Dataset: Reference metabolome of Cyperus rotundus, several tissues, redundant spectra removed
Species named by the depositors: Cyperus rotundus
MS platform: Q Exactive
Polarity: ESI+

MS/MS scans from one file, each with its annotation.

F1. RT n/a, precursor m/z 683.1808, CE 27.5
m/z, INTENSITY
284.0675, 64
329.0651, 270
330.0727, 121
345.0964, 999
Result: Composition C30H35O18+; not identified further. Class: Flavonoids. Confidence 0.96.
Assigned peaks: 345.0964 C18H17O7+ | 330.0727 C17H14O7+• | 329.0651 C17H13O7+

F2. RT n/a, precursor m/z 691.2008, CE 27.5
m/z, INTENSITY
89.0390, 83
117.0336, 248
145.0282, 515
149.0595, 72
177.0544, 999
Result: Composition C36H35O14+; not identified further. Confidence 0.97.
Assigned peaks: 177.0544 C10H9O3+ | 149.0595 C9H9O2+ | 145.0282 C9H5O2+ | 117.0336 C8H5O+ | 89.0390 C7H5+

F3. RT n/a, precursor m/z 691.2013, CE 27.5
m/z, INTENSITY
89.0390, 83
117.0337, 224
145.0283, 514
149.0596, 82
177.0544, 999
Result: Composition C36H35O14+; not identified further. Confidence 0.97.
Assigned peaks: 177.0544 C10H9O3+ | 149.0596 C9H9O2+ | 145.0283 C9H5O2+ | 117.0337 C8H5O+ | 89.0390 C7H5+

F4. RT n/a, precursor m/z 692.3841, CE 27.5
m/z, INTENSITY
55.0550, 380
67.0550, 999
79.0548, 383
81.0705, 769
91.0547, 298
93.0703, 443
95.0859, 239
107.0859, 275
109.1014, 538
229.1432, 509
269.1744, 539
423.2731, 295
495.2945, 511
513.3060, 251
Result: Likely formula C33H54O14 ([M+NH4]+, ion C33H58NO14+). Confidence 0.95.
Assigned peaks: 513.3060 C27H45O9+ | 495.2945 C27H43O8+ | 423.2731 C24H39O6+ | 269.1744 C15H25O4+ | 229.1432 C12H21O4+ | 109.1014 C8H13+ | 107.0859 C8H11+ | 95.0859 C7H11+ | 93.0703 C7H9+ | 91.0547 C7H7+ | 81.0705 C6H9+ | 79.0548 C6H7+ | 67.0550 C5H7+ | 55.0550 C4H7+

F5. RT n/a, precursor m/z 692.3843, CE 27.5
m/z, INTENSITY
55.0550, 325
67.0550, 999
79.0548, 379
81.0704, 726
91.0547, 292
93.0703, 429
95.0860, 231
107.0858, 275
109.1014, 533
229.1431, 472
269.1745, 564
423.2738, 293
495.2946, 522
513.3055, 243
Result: Likely formula C33H54O14 ([M+NH4]+, ion C33H58NO14+). Confidence 0.95.
Assigned peaks: 513.3055 C27H45O9+ | 495.2946 C27H43O8+ | 423.2738 C24H39O6+ | 269.1745 C15H25O4+ | 229.1431 C12H21O4+ | 109.1014 C8H13+ | 107.0858 C8H11+ | 95.0860 C7H11+ | 93.0703 C7H9+ | 91.0547 C7H7+ | 81.0704 C6H9+ | 79.0548 C6H7+ | 67.0550 C5H7+ | 55.0550 C4H7+

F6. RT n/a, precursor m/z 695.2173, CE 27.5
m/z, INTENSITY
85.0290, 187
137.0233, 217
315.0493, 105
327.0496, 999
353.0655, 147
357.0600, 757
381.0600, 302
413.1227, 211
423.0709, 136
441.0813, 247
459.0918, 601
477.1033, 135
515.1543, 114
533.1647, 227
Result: Likely formula C32H38O17 ([M+H]+, ion C32H39O17+). Confidence 0.93.
Assigned peaks: 533.1647 C26H29O12+ | 515.1543 C26H27O11+ | 477.1033 C22H21O12+ | 459.0918 C22H19O11+ | 441.0813 C22H17O10+ | 413.1227 C22H21O8+ | 381.0600 C20H13O8+ | 357.0600 C18H13O8+ | 353.0655 C19H13O7+ | 327.0496 C17H11O7+ | 315.0493 C16H11O7+ | 137.0233 C7H5O3+ | 85.0290 C4H5O2+

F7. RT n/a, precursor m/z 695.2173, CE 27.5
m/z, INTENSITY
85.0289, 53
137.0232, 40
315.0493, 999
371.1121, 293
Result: Composition C32H39O17+; not identified further. Class: Flavonoids. Confidence 0.99.
Assigned peaks: 371.1121 C20H19O7+ | 315.0493 C16H11O7+ | 137.0232 C7H5O3+ | 85.0289 C4H5O2+

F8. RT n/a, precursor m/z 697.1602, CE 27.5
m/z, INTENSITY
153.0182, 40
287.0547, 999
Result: Composition C30H33O19+; not identified further. Confidence 1.00.
Assigned peaks: 287.0547 C15H11O6+ | 153.0182 C7H5O4+

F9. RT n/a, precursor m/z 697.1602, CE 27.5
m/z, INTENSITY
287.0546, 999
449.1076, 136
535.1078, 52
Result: Likely formula C30H32O19 ([M+H]+, ion C30H33O19+). Confidence 0.85.
Assigned peaks: 535.1078 C24H23O14+ | 449.1076 C21H21O11+ | 287.0546 C15H11O6+

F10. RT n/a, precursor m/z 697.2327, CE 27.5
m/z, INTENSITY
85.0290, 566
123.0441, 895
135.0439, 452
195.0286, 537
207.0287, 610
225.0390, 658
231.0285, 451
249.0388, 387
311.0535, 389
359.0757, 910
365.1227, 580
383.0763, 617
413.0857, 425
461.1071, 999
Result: Best ion formula, uncertain: C32H41O17+. Confidence 0.77.
Assigned peaks: 461.1071 C22H21O11+ | 413.0857 C21H17O9+ | 383.0763 C20H15O8+ | 365.1227 C18H21O8+ | 359.0757 C18H15O8+ | 249.0388 C12H9O6+ | 231.0285 C12H7O5+ | 225.0390 C10H9O6+ | 207.0287 C10H7O5+ | 195.0286 C9H7O5+ | 135.0439 C8H7O2+ | 123.0441 C7H7O2+ | 85.0290 C4H5O2+

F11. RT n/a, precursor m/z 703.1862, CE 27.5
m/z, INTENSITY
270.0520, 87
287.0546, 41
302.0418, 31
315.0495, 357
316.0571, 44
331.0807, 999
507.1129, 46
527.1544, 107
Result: Best ion formula, uncertain: C33H35O17+. Confidence 0.74.
Assigned peaks: 527.1544 C27H27O11+ | 507.1129 C23H23O13+ | 331.0807 C17H15O7+ | 315.0495 C16H11O7+ | 287.0546 C15H11O6+

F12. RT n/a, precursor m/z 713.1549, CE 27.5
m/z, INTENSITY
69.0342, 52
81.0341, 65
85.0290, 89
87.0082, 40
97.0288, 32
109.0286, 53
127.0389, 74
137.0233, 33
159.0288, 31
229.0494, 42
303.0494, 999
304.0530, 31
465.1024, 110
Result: Likely formula C30H32O20 ([M+H]+, ion C30H33O20+). Confidence 0.98.
Assigned peaks: 465.1024 C21H21O12+ | 303.0494 C15H11O7+ | 229.0494 C13H9O4+ | 127.0389 C6H7O3+ | 109.0286 C6H5O2+ | 87.0082 C3H3O3+ | 85.0290 C4H5O2+ | 81.0341 C5H5O+ | 69.0342 C4H5O+
Structure candidates for C30H32O20 [M+H]+, most likely first: O=C(O)CC(=O)OCC1OC(Oc2c(-c3ccc(OC4OC(CO)C(O)C(O)C4O)c(O)c3)oc3cc(O)cc(O)c3c2=O)C(O)C(O)C1O: 0.13 | O=C(O)CC(=O)OCC1OC(OCC2OC(Oc3c(-c4ccc(O)c(O)c4)oc4cc(O)cc(O)c4c3=O)C(O)C(O)C2O)C(O)C(O)C1O (in silico): 0.11 | O=C(O)CC(=O)OCC1OC(Oc2c(-c3ccc(O)c(OC4OC(CO)C(O)C(O)C4O)c3)oc3cc(O)cc(O)c3c2=O)C(O)C(O)C1O (in silico): 0.03 | not listed: 0.73

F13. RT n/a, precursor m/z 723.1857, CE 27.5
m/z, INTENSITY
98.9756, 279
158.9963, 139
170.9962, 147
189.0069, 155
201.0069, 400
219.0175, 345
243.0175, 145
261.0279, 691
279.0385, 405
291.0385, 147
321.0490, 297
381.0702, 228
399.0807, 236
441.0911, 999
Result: No annotation.

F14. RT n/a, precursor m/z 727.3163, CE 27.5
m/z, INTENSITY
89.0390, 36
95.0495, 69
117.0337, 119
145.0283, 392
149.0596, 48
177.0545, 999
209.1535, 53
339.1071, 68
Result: Composition C35H51O16+; not identified further. Confidence 0.95.
Assigned peaks: 339.1071 C16H19O8+ | 209.1535 C13H21O2+ | 177.0545 C10H9O3+ | 149.0596 C9H9O2+ | 145.0283 C9H5O2+ | 117.0337 C8H5O+ | 95.0495 C6H7O+

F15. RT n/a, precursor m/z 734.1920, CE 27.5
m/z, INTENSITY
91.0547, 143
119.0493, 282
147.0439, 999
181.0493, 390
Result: Best ion formula, uncertain: C33H36NO18+. Confidence 0.65.
Assigned peaks: 181.0493 C9H9O4+ | 147.0439 C9H7O2+ | 119.0493 C8H7O+ | 91.0547 C7H7+

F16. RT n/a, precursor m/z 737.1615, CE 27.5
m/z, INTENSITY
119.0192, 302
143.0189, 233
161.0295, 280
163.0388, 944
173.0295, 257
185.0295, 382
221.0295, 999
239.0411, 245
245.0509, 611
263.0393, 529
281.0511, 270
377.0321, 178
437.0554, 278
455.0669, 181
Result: No annotation.

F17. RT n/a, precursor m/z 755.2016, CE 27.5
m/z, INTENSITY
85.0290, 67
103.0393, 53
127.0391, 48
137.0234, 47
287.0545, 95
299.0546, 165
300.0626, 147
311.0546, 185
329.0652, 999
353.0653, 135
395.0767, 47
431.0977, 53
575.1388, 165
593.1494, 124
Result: Likely formula C33H38O20 ([M+H]+, ion C33H39O20+). Confidence 0.99.
Assigned peaks: 593.1494 C27H29O15+ | 575.1388 C27H27O14+ | 431.0977 C21H19O10+ | 395.0767 C21H15O8+ | 353.0653 C19H13O7+ | 329.0652 C17H13O7+ | 311.0546 C17H11O6+ | 300.0626 C16H12O6+• | 299.0546 C16H11O6+ | 287.0545 C15H11O6+ | 137.0234 C7H5O3+ | 127.0391 C6H7O3+ | 103.0393 C4H7O3+ | 85.0290 C4H5O2+
Structure candidates for C33H38O20 [M+H]+, most likely first: CC(O)(CC(=O)O)CC(=O)OCC1OC(OC2C(c3c(O)cc(O)c4c(=O)cc(-c5ccc(O)c(O)c5)oc34)OC(CO)C(O)C2O)C(O)C(O)C1O: 0.06 | CC(O)(CC(=O)O)CC(=O)OCC1OC(c2c(O)cc(O)c3c(=O)cc(-c4ccc(O)c(O)c4)oc23)C(OC2OC(CO)C(O)C(O)C2O)C(O)C1O (in silico): 0.05 | not listed: 0.89

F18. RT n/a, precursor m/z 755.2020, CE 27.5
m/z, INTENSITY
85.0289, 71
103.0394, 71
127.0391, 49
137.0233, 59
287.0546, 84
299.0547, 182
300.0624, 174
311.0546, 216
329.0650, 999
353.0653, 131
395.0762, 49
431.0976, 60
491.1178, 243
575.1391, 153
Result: Likely formula C33H38O20 ([M+H]+, ion C33H39O20+). Class: Flavonoids. Confidence 0.99.
Assigned peaks: 575.1391 C27H27O14+ | 491.1178 C23H23O12+ | 431.0976 C21H19O10+ | 395.0762 C21H15O8+ | 353.0653 C19H13O7+ | 329.0650 C17H13O7+ | 311.0546 C17H11O6+ | 300.0624 C16H12O6+• | 299.0547 C16H11O6+ | 287.0546 C15H11O6+ | 137.0233 C7H5O3+ | 127.0391 C6H7O3+ | 103.0394 C4H7O3+ | 85.0289 C4H5O2+
Structure candidates for C33H38O20 [M+H]+, most likely first: CC(O)(CC(=O)O)CC(=O)OCC1OC(OC2C(c3c(O)cc(O)c4c(=O)cc(-c5ccc(O)c(O)c5)oc34)OC(CO)C(O)C2O)C(O)C(O)C1O: 0.06 | CC(O)(CC(=O)O)CC(=O)OCC1OC(c2c(O)cc(O)c3c(=O)cc(-c4ccc(O)c(O)c4)oc23)C(OC2OC(CO)C(O)C(O)C2O)C(O)C1O (in silico): 0.05 | not listed: 0.89

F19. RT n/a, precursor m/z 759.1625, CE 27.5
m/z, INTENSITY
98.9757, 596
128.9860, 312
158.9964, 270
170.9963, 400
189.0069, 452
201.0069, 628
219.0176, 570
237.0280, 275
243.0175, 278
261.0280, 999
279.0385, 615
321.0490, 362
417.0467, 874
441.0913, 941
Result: No annotation.

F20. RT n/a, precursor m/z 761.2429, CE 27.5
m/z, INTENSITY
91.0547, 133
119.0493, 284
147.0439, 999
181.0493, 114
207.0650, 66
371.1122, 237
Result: Not annotated.

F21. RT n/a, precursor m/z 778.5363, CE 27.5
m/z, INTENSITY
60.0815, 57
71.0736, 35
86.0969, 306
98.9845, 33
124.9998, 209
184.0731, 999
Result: Fragments are those of a phosphatidylcholine. Mass fits PC 36:6, C44H76NO8P, as [M+H]+.
Assigned peaks: 184.0731 C5H15NO4P+ | 124.9998 C2H6O4P+ | 86.0969 C5H12N+ | 60.0815 C3H10N+

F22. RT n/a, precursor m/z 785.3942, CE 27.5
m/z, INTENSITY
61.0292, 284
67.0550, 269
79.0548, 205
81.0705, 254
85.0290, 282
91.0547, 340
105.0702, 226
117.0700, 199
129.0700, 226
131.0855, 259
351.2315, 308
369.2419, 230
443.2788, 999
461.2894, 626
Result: Composition C39H61O16+; not identified further. Confidence 0.99.
Assigned peaks: 461.2894 C27H41O6+ | 443.2788 C27H39O5+ | 369.2419 C24H33O3+ | 351.2315 C24H31O2+ | 131.0855 C10H11+ | 129.0700 C10H9+ | 117.0700 C9H9+ | 105.0702 C8H9+ | 91.0547 C7H7+ | 85.0290 C4H5O2+ | 81.0705 C6H9+ | 79.0548 C6H7+ | 67.0550 C5H7+ | 61.0292 C2H5O2+

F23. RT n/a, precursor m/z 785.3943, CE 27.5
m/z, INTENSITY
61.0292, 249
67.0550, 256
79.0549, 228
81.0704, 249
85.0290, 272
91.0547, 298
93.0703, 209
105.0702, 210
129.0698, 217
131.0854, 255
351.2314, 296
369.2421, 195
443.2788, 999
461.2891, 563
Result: Composition C39H61O16+; not identified further. Confidence 0.99.
Assigned peaks: 461.2891 C27H41O6+ | 443.2788 C27H39O5+ | 369.2421 C24H33O3+ | 351.2314 C24H31O2+ | 131.0854 C10H11+ | 129.0698 C10H9+ | 105.0702 C8H9+ | 93.0703 C7H9+ | 91.0547 C7H7+ | 85.0290 C4H5O2+ | 81.0704 C6H9+ | 79.0549 C6H7+ | 67.0550 C5H7+ | 61.0292 C2H5O2+

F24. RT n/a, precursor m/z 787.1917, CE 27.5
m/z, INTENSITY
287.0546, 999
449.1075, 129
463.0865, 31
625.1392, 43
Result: Likely formula C33H38O22 ([M+H]+, ion C33H39O22+). Confidence 0.93.
Assigned peaks: 625.1392 C27H29O17+ | 449.1075 C21H21O11+ | 287.0546 C15H11O6+
Structure candidates for C33H38O22 [M+H]+, most likely first: Kaempferol 3-sophoroside 7-glucuronide, O=C(O)C1OC(Oc2cc(O)c3c(=O)c(OC4OC(CO)C(O)C(O)C4OC4OC(CO)C(O)C(O)C4O)c(-c4ccc(O)cc4)oc3c2)C(O)C(O)C1O: 0.22 | not listed: 0.78

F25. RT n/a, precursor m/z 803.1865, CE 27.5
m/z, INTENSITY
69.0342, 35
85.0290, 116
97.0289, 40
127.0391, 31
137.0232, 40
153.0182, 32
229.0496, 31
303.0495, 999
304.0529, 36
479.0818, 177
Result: Likely formula C33H38O23 ([M+H]+, ion C33H39O23+). Confidence 0.95.
Assigned peaks: 479.0818 C21H19O13+ | 303.0495 C15H11O7+ | 137.0232 C7H5O3+ | 97.0289 C5H5O2+ | 85.0290 C4H5O2+
Structure candidates for C33H38O23 [M+H]+, most likely first: Quercetin 3-gentiobioside-7-glucuronide, O=C(O)C1OC(Oc2cc(O)c3c(=O)c(OC4OC(COC5OC(CO)C(O)C(O)C5O)C(O)C(O)C4O)c(-c4ccc(O)c(O)c4)oc3c2)C(O)C(O)C1O: 0.17 | Quercetin 7-glucuronoside 3-sophoroside, O=C(O)C1OC(Oc2cc(O)c3c(=O)c(OC4OC(CO)C(O)C(O)C4OC4OC(CO)C(O)C(O)C4O)c(-c4ccc(O)c(O)c4)oc3c2)C(O)C(O)C1O: 0.15 | O=C(O)C1OC(Oc2cc(O)c3c(=O)c(OC4OC(CO)C(OC5OC(CO)C(O)C(O)C5O)C(O)C4O)c(-c4ccc(O)c(O)c4)oc3c2)C(O)C(O)C1O (in silico): 0.03 | not listed: 0.65

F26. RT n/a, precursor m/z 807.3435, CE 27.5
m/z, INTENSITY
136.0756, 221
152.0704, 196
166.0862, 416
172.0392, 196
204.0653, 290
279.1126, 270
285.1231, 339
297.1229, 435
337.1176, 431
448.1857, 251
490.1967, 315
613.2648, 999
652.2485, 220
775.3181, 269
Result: Likely formula C41H50N4O13 ([M+H]+, ion C41H51N4O13+). Confidence 0.98.
Assigned peaks: 775.3181 C40H47N4O12+ (CH4O lost) | 652.2485 C33H38N3O11+ | 490.1967 C27H28N3O6+ | 448.1857 C25H26N3O5+ | 337.1176 C19H17N2O4+ | 297.1229 C17H17N2O3+ | 285.1231 C16H17N2O3+ | 279.1126 C17H15N2O2+ | 204.0653 C11H10NO3+ | 172.0392 C10H6NO2+ | 166.0862 C9H12NO2+ | 152.0704 C8H10NO2+ | 136.0756 C8H10NO+
Structure candidates for C41H50N4O13 [M+H]+, most likely first: C=CC1=C(C)C(Cc2[nH]c(C3c4[nH]c(Cc5[nH]c(C=O)c(C)c5CCOC5OC(CO)C(O)C(O)C5O)c(C)c4C(=O)C3C(=O)OC)c(CCC(=O)O)c2C)NC1=O: 0.47 | not listed: 0.53

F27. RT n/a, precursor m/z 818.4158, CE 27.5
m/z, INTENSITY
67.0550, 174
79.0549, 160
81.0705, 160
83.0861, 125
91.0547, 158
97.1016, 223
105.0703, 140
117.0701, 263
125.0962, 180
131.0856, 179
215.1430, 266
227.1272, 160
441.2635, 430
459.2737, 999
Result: Likely formula C39H60O17 ([M+NH4]+, ion C39H64NO17+). Confidence 0.95.
Assigned peaks: 459.2737 C27H39O6+ | 441.2635 C27H37O5+ | 227.1272 C12H19O4+ | 215.1430 C15H19O+ | 131.0856 C10H11+ | 125.0962 C8H13O+ | 117.0701 C9H9+ | 105.0703 C8H9+ | 97.1016 C7H13+ | 91.0547 C7H7+ | 83.0861 C6H11+ | 81.0705 C6H9+ | 79.0549 C6H7+ | 67.0550 C5H7+

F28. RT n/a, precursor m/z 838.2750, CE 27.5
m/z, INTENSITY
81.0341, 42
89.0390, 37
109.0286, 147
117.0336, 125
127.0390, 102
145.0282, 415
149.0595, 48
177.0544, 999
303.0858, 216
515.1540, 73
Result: [M+NH4]+ of C38H44O20: Smiglaside C (Not validated), COc1cc(C=CC(=O)OCC2OC(CO)(OC3OC(COC(C)=O)C(OC(C)=O)C(O)C3OC(C)=O)C(OC(=O)C=Cc3ccc(O)c(OC)c3)C2O)ccc1O, or an isomer much like it. Confidence 0.97.
Assigned peaks: 515.1540 C26H27O11+ | 303.0858 C16H15O6+ | 177.0544 C10H9O3+ | 149.0595 C9H9O2+ | 145.0282 C9H5O2+ | 127.0390 C6H7O3+ | 117.0336 C8H5O+ | 109.0286 C6H5O2+ | 81.0341 C5H5O+
Structure candidates for C38H44O20 [M+NH4]+, most likely first: Smiglaside C (Not validated), COc1cc(C=CC(=O)OCC2OC(CO)(OC3OC(COC(C)=O)C(OC(C)=O)C(O)C3OC(C)=O)C(OC(=O)C=Cc3ccc(O)c(OC)c3)C2O)ccc1O: 0.35 | COc1cc(C=CC(=O)OCC2OC(COC(C)=O)(OC3OC(COC(C)=O)C(O)C(O)C3O)C(OC(=O)C=Cc3ccc(O)c(OC)c3)C2OC(C)=O)ccc1O: 0.03 | not listed: 0.62

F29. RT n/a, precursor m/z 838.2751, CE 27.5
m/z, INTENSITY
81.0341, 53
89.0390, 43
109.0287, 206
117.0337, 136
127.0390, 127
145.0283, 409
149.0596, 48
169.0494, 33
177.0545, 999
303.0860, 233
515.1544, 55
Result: [M+NH4]+ of C38H44O20: Smiglaside C (Not validated), COc1cc(C=CC(=O)OCC2OC(CO)(OC3OC(COC(C)=O)C(OC(C)=O)C(O)C3OC(C)=O)C(OC(=O)C=Cc3ccc(O)c(OC)c3)C2O)ccc1O, or an isomer much like it. Confidence 0.97.
Assigned peaks: 515.1544 C26H27O11+ | 303.0860 C16H15O6+ | 177.0545 C10H9O3+ | 149.0596 C9H9O2+ | 145.0283 C9H5O2+ | 127.0390 C6H7O3+ | 117.0337 C8H5O+ | 109.0287 C6H5O2+ | 89.0390 C7H5+ | 81.0341 C5H5O+
Structure candidates for C38H44O20 [M+NH4]+, most likely first: Smiglaside C (Not validated), COc1cc(C=CC(=O)OCC2OC(CO)(OC3OC(COC(C)=O)C(OC(C)=O)C(O)C3OC(C)=O)C(OC(=O)C=Cc3ccc(O)c(OC)c3)C2O)ccc1O: 0.35 | COc1cc(C=CC(=O)OCC2OC(COC(C)=O)(OC3OC(COC(C)=O)C(O)C(O)C3O)C(OC(=O)C=Cc3ccc(O)c(OC)c3)C2OC(C)=O)ccc1O: 0.03 | not listed: 0.62

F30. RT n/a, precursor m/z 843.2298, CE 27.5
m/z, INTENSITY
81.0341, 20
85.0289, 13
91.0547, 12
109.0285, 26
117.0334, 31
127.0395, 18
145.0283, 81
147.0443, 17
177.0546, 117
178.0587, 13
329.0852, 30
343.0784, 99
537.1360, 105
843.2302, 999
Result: Likely formula C38H44O20 ([M+Na]+, ion C38H44NaO20+). Confidence 0.93.
Assigned peaks: 843.2302 precursor | 537.1360 C26H26NaO11+ | 343.0784 C16H16NaO7+ | 329.0852 C12H18NaO9+ | 177.0546 C10H9O3+ | 147.0443 C9H7O2+ | 145.0283 C9H5O2+ | 127.0395 C6H7O3+ | 117.0334 C8H5O+ | 109.0285 C6H5O2+ | 91.0547 C7H7+ | 85.0289 C4H5O2+ | 81.0341 C5H5O+
Structure candidates for C38H44O20 [M+Na]+, most likely first: Smiglaside C (Not validated), COc1cc(C=CC(=O)OCC2OC(CO)(OC3OC(COC(C)=O)C(OC(C)=O)C(O)C3OC(C)=O)C(OC(=O)C=Cc3ccc(O)c(OC)c3)C2O)ccc1O: 0.24 | not listed: 0.76

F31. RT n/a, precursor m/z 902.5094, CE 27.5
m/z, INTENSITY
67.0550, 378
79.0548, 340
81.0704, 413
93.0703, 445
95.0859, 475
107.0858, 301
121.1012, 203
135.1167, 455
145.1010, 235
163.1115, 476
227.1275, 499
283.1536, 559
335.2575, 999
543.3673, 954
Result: Likely formula C45H72O17 ([M+NH4]+, ion C45H76NO17+). Confidence 0.93.
Assigned peaks: 543.3673 C33H51O6+ | 335.2575 C21H35O3+ | 283.1536 C15H23O5+ | 227.1275 C12H19O4+ | 163.1115 C11H15O+ | 145.1010 C11H13+ | 135.1167 C10H15+ | 121.1012 C9H13+ | 107.0858 C8H11+ | 95.0859 C7H11+ | 93.0703 C7H9+ | 81.0704 C6H9+ | 79.0548 C6H7+ | 67.0550 C5H7+

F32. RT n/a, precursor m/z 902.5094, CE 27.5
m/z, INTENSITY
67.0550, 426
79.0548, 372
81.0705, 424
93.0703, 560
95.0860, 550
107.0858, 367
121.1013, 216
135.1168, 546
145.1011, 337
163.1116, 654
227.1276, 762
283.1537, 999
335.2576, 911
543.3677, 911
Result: Likely formula C45H72O17 ([M+NH4]+, ion C45H76NO17+). Confidence 0.93.
Assigned peaks: 543.3677 C33H51O6+ | 335.2576 C21H35O3+ | 283.1537 C15H23O5+ | 227.1276 C12H19O4+ | 163.1116 C11H15O+ | 145.1011 C11H13+ | 135.1168 C10H15+ | 121.1013 C9H13+ | 107.0858 C8H11+ | 95.0860 C7H11+ | 93.0703 C7H9+ | 81.0705 C6H9+ | 79.0548 C6H7+ | 67.0550 C5H7+

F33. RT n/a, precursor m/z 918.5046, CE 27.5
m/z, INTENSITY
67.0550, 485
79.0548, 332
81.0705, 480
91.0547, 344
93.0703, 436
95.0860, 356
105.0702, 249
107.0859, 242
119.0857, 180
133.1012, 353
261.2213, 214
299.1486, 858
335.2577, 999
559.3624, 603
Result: Likely formula C45H72O18 ([M+NH4]+, ion C45H76NO18+). Confidence 0.90.
Assigned peaks: 559.3624 C33H51O7+ | 335.2577 C21H35O3+ | 299.1486 C15H23O6+ | 261.2213 C18H29O+ | 133.1012 C10H13+ | 119.0857 C9H11+ | 107.0859 C8H11+ | 105.0702 C8H9+ | 95.0860 C7H11+ | 93.0703 C7H9+ | 91.0547 C7H7+ | 81.0705 C6H9+ | 79.0548 C6H7+ | 67.0550 C5H7+

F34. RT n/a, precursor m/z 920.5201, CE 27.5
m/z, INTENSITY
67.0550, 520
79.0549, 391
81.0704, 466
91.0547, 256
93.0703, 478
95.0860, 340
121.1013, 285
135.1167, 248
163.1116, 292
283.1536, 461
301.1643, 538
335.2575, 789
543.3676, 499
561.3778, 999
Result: Likely formula C45H74O18 ([M+NH4]+, ion C45H78NO18+). Confidence 0.92.
Assigned peaks: 561.3778 C33H53O7+ | 543.3676 C33H51O6+ | 335.2575 C21H35O3+ | 301.1643 C15H25O6+ | 283.1536 C15H23O5+ | 163.1116 C11H15O+ | 135.1167 C10H15+ | 121.1013 C9H13+ | 95.0860 C7H11+ | 93.0703 C7H9+ | 91.0547 C7H7+ | 81.0704 C6H9+ | 79.0549 C6H7+ | 67.0550 C5H7+

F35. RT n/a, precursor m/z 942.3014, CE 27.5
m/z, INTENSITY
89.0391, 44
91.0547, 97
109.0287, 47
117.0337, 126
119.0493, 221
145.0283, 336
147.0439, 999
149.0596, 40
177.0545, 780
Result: Likely formula C45H48O21 ([M+NH4]+, ion C45H52NO21+). Confidence 0.96.
Assigned peaks: 177.0545 C10H9O3+ | 149.0596 C9H9O2+ | 147.0439 C9H7O2+ | 145.0283 C9H5O2+ | 119.0493 C8H7O+ | 117.0337 C8H5O+ | 109.0287 C6H5O2+ | 91.0547 C7H7+ | 89.0391 C7H5+

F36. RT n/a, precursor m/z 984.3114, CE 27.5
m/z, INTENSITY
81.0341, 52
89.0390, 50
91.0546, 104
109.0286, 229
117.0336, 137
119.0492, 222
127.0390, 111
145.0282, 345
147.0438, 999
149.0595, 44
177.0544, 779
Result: Likely formula C47H50O22 ([M+NH4]+, ion C47H54NO22+). Confidence 0.93.
Assigned peaks: 177.0544 C10H9O3+ | 149.0595 C9H9O2+ | 147.0438 C9H7O2+ | 145.0282 C9H5O2+ | 127.0390 C6H7O3+ | 119.0492 C8H7O+ | 117.0336 C8H5O+ | 109.0286 C6H5O2+ | 91.0546 C7H7+ | 89.0390 C7H5+ | 81.0341 C5H5O+
